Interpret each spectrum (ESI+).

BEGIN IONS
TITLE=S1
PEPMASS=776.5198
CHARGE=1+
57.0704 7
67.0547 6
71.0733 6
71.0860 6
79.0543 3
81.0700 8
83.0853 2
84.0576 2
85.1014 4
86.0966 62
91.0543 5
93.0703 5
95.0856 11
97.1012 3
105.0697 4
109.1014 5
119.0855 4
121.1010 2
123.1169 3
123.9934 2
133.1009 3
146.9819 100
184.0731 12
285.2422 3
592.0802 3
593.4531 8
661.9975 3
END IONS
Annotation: C42H76NNaO8P+; most likely C42H76NO8P as [M+Na]+. No structure assigned. tR 757 s.
Peaks: m/z 57.0704 C4H9+; m/z 67.0547 C5H7+; m/z 71.0860 C5H11+; m/z 81.0700 C6H9+; m/z 85.1014 C6H13+; m/z 86.0966 C5H12N+; m/z 91.0543 C7H7+; m/z 93.0703 C7H9+; m/z 95.0856 C7H11+; m/z 109.1014 C8H13+; m/z 146.9819 C2H5NaO4P+

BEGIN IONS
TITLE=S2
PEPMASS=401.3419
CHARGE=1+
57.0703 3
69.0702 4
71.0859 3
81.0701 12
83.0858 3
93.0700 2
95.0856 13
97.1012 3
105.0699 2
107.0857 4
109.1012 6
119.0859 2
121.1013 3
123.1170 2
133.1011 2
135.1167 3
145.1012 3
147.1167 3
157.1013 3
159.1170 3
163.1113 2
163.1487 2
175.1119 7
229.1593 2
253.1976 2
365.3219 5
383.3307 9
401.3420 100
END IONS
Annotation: Putatively 7-Oxocholesterol (C27H44O2, [M+H]+): CC(C)CCCC(C)C1CCC2C3C(=O)C=C4CC(O)CCC4(C)C3CCC12C. tR 760 s.
Peaks: m/z 57.0703 C4H9+; m/z 69.0702 C5H9+; m/z 81.0701 C6H9+; m/z 83.0858 C6H11+; m/z 93.0700 C7H9+; m/z 95.0856 C7H11+; m/z 105.0699 C8H9+; m/z 107.0857 C8H11+; m/z 109.1012 C8H13+; m/z 119.0859 C9H11+; m/z 121.1013 C9H13+; m/z 123.1170 C9H15+; m/z 133.1011 C10H13+; m/z 135.1167 C10H15+; m/z 145.1012 C11H13+; m/z 147.1167 C11H15+; m/z 157.1013 C12H13+; m/z 159.1170 C12H15+; m/z 163.1113 C11H15O+; m/z 175.1119 C12H15O+; m/z 229.1593 C16H21O+; m/z 383.3307 C27H43O+ (H2O lost); m/z 401.3420 C27H45O2+ (precursor)

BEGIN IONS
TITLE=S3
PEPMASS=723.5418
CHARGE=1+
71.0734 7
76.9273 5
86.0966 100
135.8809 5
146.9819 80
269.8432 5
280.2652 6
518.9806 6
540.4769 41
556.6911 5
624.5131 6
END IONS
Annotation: C39H77N2NaO6P+; most likely C39H77N2O6P as [M+Na]+. No structure assigned. tR 763 s.
Peaks: m/z 86.0966 C5H12N+; m/z 146.9819 C2H5NaO4P+; m/z 624.5131 C37H71NO4P+ (C2H6NNaO2 lost)

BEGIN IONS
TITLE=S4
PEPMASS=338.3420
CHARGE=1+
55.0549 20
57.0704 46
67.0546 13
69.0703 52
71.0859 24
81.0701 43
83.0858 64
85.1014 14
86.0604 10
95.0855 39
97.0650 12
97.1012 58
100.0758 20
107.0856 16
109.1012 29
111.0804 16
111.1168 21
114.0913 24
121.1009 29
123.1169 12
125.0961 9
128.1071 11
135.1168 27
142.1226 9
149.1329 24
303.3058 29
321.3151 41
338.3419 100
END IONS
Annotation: C22H43NO, seen as [M+H]+: FA 22:1 amide. tR 767 s.
Peaks: m/z 55.0549 C4H7+; m/z 57.0704 C4H9+; m/z 67.0546 C5H7+; m/z 69.0703 C5H9+; m/z 71.0859 C5H11+; m/z 81.0701 C6H9+; m/z 83.0858 C6H11+; m/z 85.1014 C6H13+; m/z 86.0604 C4H8NO+; m/z 95.0855 C7H11+; m/z 97.0650 C6H9O+; m/z 97.1012 C7H13+; m/z 100.0758 C5H10NO+; m/z 107.0856 C8H11+; m/z 109.1012 C8H13+; m/z 111.0804 C7H11O+; m/z 111.1168 C8H15+; m/z 114.0913 C6H12NO+; m/z 121.1009 C9H13+; m/z 123.1169 C9H15+; m/z 125.0961 C8H13O+; m/z 128.1071 C7H14NO+; m/z 135.1168 C10H15+; m/z 142.1226 C8H16NO+; m/z 149.1329 C11H17+; m/z 303.3058 C22H39+ (H2O + NH3 lost); m/z 321.3151 C22H41O+ (NH3 lost); m/z 338.3419 C22H44NO+ (precursor)

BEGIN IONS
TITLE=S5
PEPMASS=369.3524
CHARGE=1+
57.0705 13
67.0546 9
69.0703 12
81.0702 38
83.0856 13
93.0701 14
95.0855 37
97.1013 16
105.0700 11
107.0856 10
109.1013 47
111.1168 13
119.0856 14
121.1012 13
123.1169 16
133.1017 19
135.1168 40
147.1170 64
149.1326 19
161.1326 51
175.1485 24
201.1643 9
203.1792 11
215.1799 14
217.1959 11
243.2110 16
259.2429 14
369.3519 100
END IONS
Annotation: The ion is C27H45+. tR 780 s.
Peaks: m/z 57.0705 C4H9+; m/z 67.0546 C5H7+; m/z 69.0703 C5H9+; m/z 81.0702 C6H9+; m/z 83.0856 C6H11+; m/z 93.0701 C7H9+; m/z 95.0855 C7H11+; m/z 97.1013 C7H13+; m/z 105.0700 C8H9+; m/z 107.0856 C8H11+; m/z 109.1013 C8H13+; m/z 111.1168 C8H15+; m/z 119.0856 C9H11+; m/z 121.1012 C9H13+; m/z 123.1169 C9H15+; m/z 133.1017 C10H13+; m/z 135.1168 C10H15+; m/z 147.1170 C11H15+; m/z 149.1326 C11H17+; m/z 161.1326 C12H17+; m/z 175.1485 C13H19+; m/z 201.1643 C15H21+; m/z 203.1792 C15H23+; m/z 215.1799 C16H23+; m/z 217.1959 C16H25+; m/z 243.2110 C18H27+; m/z 259.2429 C19H31+; m/z 369.3519 C27H45+ (precursor)

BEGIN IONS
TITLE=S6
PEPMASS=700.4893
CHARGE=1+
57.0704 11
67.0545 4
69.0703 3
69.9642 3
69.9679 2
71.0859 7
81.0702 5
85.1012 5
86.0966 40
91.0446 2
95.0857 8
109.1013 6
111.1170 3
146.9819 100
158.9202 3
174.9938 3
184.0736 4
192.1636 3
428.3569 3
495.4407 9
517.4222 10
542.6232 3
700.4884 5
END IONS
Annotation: [M+Na]+ of PC 28:0, C36H72NO8P. tR 784 s.
Peaks: m/z 57.0704 C4H9+; m/z 71.0859 C5H11+; m/z 81.0702 C6H9+; m/z 85.1012 C6H13+; m/z 86.0966 C5H12N+; m/z 95.0857 C7H11+; m/z 109.1013 C8H13+; m/z 146.9819 C2H5NaO4P+; m/z 495.4407 C31H59O4+; m/z 517.4222 C31H58NaO4+; m/z 700.4884 C36H72NNaO8P+ (precursor)

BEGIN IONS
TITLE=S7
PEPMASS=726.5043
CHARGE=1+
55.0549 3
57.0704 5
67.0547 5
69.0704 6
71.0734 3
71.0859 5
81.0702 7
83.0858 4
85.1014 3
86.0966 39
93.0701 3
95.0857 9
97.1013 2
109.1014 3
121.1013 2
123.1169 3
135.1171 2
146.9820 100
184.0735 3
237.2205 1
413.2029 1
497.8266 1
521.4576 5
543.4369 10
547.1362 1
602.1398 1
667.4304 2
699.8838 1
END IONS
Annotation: [M+Na]+ of PC 30:1, C38H74NO8P. tR 803 s.
Peaks: m/z 57.0704 C4H9+; m/z 67.0547 C5H7+; m/z 69.0704 C5H9+; m/z 71.0859 C5H11+; m/z 81.0702 C6H9+; m/z 86.0966 C5H12N+; m/z 95.0857 C7H11+; m/z 146.9820 C2H5NaO4P+; m/z 521.4576 C33H61O4+

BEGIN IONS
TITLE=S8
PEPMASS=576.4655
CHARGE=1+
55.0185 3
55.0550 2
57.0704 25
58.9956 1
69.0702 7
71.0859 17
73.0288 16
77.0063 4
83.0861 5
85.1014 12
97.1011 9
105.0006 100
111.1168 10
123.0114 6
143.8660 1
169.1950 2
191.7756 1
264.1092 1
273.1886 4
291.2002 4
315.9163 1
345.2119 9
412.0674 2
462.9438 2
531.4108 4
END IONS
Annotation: C32H66NO5S+; most likely C32H62O5S as [M+NH4]+. No structure assigned. Likely class: Carboxylic acids and derivatives. tR 829 s.
Peaks: m/z 57.0704 C4H9+; m/z 69.0702 C5H9+; m/z 71.0859 C5H11+; m/z 73.0288 C3H5O2+; m/z 77.0063 C2H5OS+; m/z 83.0861 C6H11+; m/z 85.1014 C6H13+; m/z 97.1011 C7H13+; m/z 105.0006 C3H5O2S+; m/z 111.1168 C8H15+; m/z 123.0114 C3H7O3S+
Ranked candidates for C32H62O5S [M+NH4]+: CCCCCCCCCCCCCCOC(=O)CCS(=O)CCC(=O)OCCCCCCCCCCCC (in silico) (0.20); other (0.80)

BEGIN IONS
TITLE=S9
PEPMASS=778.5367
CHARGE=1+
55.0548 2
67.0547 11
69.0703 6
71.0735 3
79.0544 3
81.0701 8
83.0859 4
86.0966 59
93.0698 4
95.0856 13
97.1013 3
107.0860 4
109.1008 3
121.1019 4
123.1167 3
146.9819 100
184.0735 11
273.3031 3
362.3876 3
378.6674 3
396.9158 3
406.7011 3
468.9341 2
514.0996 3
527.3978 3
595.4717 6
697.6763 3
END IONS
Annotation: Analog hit: PC 34:1 | [M+Na]+ | delta -4.0313 | -H4. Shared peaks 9, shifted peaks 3. That gives C42H78NO8P ([M+Na]+). The link is tentative. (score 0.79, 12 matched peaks). tR 838 s.
Peaks: m/z 67.0547 C5H7+; m/z 79.0544 C6H7+; m/z 81.0701 C6H9+; m/z 83.0859 C6H11+; m/z 86.0966 C5H12N+; m/z 93.0698 C7H9+; m/z 95.0856 C7H11+; m/z 97.1013 C7H13+; m/z 107.0860 C8H11+; m/z 109.1008 C8H13+; m/z 121.1019 C9H13+; m/z 123.1167 C9H15+; m/z 146.9819 C2H5NaO4P+

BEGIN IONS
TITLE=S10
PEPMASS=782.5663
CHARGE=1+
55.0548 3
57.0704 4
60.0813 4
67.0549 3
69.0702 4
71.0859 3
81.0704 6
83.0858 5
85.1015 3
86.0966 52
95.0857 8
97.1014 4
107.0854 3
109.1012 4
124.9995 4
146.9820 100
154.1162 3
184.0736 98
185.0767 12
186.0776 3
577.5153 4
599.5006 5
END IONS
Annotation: The ion is C42H82NNaO8P+. tR 838 s.
Peaks: m/z 57.0704 C4H9+; m/z 60.0813 C3H10N+; m/z 81.0704 C6H9+; m/z 83.0858 C6H11+; m/z 86.0966 C5H12N+; m/z 95.0857 C7H11+; m/z 97.1014 C7H13+; m/z 109.1012 C8H13+; m/z 146.9820 C2H5NaO4P+; m/z 599.5006 C37H68NaO4+

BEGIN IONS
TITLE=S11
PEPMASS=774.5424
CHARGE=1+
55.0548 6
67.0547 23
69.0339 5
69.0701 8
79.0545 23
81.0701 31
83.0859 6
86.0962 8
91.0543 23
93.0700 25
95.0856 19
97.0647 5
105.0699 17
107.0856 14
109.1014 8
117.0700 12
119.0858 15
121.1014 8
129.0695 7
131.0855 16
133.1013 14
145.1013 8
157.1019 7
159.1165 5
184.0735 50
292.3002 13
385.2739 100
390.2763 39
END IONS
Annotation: The ion is C45H77NO7P+. Likely class: Glycerophospholipids. tR 841 s.
Peaks: m/z 55.0548 C4H7+; m/z 67.0547 C5H7+; m/z 69.0339 C4H5O+; m/z 69.0701 C5H9+; m/z 79.0545 C6H7+; m/z 81.0701 C6H9+; m/z 83.0859 C6H11+; m/z 86.0962 C5H12N+; m/z 91.0543 C7H7+; m/z 93.0700 C7H9+; m/z 95.0856 C7H11+; m/z 97.0647 C6H9O+; m/z 105.0699 C8H9+; m/z 107.0856 C8H11+; m/z 109.1014 C8H13+; m/z 117.0700 C9H9+; m/z 119.0858 C9H11+; m/z 121.1014 C9H13+; m/z 129.0695 C10H9+; m/z 131.0855 C10H11+; m/z 133.1013 C10H13+; m/z 145.1013 C11H13+; m/z 157.1019 C12H13+; m/z 159.1165 C12H15+; m/z 184.0735 C5H15NO4P+; m/z 292.3002 C20H38N+; m/z 385.2739 C25H37O3+; m/z 390.2763 C20H41NO4P+

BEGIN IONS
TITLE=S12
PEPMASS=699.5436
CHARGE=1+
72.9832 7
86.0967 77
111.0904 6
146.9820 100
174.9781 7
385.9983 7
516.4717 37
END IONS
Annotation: [M+Na]+ of SM 32:0;O2, C37H77N2O6P. tR 841 s.
Peaks: m/z 86.0967 C5H12N+; m/z 111.0904 C4H12N2Na+; m/z 146.9820 C2H5NaO4P+

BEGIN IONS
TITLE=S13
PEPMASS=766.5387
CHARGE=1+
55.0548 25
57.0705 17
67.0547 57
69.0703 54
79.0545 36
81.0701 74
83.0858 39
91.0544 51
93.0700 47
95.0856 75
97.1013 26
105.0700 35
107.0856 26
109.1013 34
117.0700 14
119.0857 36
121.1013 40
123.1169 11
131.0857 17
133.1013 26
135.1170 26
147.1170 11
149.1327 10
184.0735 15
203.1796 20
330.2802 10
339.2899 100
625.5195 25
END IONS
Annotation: The ion is C43H77NO8P+. tR 842 s.
Peaks: m/z 55.0548 C4H7+; m/z 57.0705 C4H9+; m/z 67.0547 C5H7+; m/z 69.0703 C5H9+; m/z 79.0545 C6H7+; m/z 81.0701 C6H9+; m/z 83.0858 C6H11+; m/z 91.0544 C7H7+; m/z 93.0700 C7H9+; m/z 95.0856 C7H11+; m/z 97.1013 C7H13+; m/z 105.0700 C8H9+; m/z 107.0856 C8H11+; m/z 109.1013 C8H13+; m/z 117.0700 C9H9+; m/z 119.0857 C9H11+; m/z 121.1013 C9H13+; m/z 123.1169 C9H15+; m/z 131.0857 C10H11+; m/z 133.1013 C10H13+; m/z 135.1170 C10H15+; m/z 147.1170 C11H15+; m/z 149.1327 C11H17+; m/z 184.0735 C5H15NO4P+; m/z 203.1796 C15H23+; m/z 330.2802 C22H36NO+; m/z 339.2899 C21H39O3+; m/z 625.5195 C41H69O4+

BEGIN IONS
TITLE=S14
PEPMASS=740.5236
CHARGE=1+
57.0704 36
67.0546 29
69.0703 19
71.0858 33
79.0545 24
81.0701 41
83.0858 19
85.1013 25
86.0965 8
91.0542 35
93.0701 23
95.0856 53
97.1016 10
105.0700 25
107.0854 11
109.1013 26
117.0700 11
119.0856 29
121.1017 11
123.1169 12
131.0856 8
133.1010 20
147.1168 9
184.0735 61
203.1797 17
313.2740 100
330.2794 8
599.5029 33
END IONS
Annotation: The ion is C41H75NO8P+. tR 843 s.
Peaks: m/z 57.0704 C4H9+; m/z 67.0546 C5H7+; m/z 69.0703 C5H9+; m/z 71.0858 C5H11+; m/z 79.0545 C6H7+; m/z 81.0701 C6H9+; m/z 83.0858 C6H11+; m/z 85.1013 C6H13+; m/z 86.0965 C5H12N+; m/z 91.0542 C7H7+; m/z 93.0701 C7H9+; m/z 95.0856 C7H11+; m/z 97.1016 C7H13+; m/z 105.0700 C8H9+; m/z 107.0854 C8H11+; m/z 109.1013 C8H13+; m/z 117.0700 C9H9+; m/z 119.0856 C9H11+; m/z 121.1017 C9H13+; m/z 123.1169 C9H15+; m/z 131.0856 C10H11+; m/z 133.1010 C10H13+; m/z 147.1168 C11H15+; m/z 184.0735 C5H15NO4P+; m/z 203.1797 C15H23+; m/z 313.2740 C19H37O3+; m/z 330.2794 C22H36NO+; m/z 599.5029 C39H67O4+

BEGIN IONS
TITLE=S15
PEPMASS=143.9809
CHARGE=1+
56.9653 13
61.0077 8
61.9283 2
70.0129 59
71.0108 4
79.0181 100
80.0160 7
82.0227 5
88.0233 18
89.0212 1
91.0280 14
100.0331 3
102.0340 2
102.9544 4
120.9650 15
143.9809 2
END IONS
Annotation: Unassigned. tR 845 s.

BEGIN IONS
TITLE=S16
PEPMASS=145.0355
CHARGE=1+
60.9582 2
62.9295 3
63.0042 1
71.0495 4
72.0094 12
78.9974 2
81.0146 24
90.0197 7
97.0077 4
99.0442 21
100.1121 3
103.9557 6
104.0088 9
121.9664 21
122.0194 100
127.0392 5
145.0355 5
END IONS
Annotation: No annotation. tR 873 s.

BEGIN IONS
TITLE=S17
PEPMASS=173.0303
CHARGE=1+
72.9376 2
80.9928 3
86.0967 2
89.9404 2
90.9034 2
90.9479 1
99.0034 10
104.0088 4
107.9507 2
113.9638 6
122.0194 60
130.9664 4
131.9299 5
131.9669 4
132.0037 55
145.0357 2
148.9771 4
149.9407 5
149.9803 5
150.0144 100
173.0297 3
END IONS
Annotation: No confident match or formula. tR 890 s.

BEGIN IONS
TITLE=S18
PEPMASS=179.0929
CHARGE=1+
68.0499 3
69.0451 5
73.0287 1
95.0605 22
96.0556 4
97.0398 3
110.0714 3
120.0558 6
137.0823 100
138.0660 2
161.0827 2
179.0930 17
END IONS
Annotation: The ion is C8H11N4O+. tR 903 s.
Peaks: m/z 69.0451 C3H5N2+; m/z 95.0605 C5H7N2+ (C3H4N2O lost); m/z 96.0556 C4H6N3+ (C4H5NO lost); m/z 120.0558 C6H6N3+ (C2H5NO lost); m/z 137.0823 C6H9N4+ (C2H2O lost); m/z 179.0930 C8H11N4O+ (precursor)

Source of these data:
Organism or sample type: Mus musculus
MS platform: Q Exactive
Preparation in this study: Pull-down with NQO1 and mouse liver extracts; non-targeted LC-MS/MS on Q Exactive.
Material: liver extract
Title: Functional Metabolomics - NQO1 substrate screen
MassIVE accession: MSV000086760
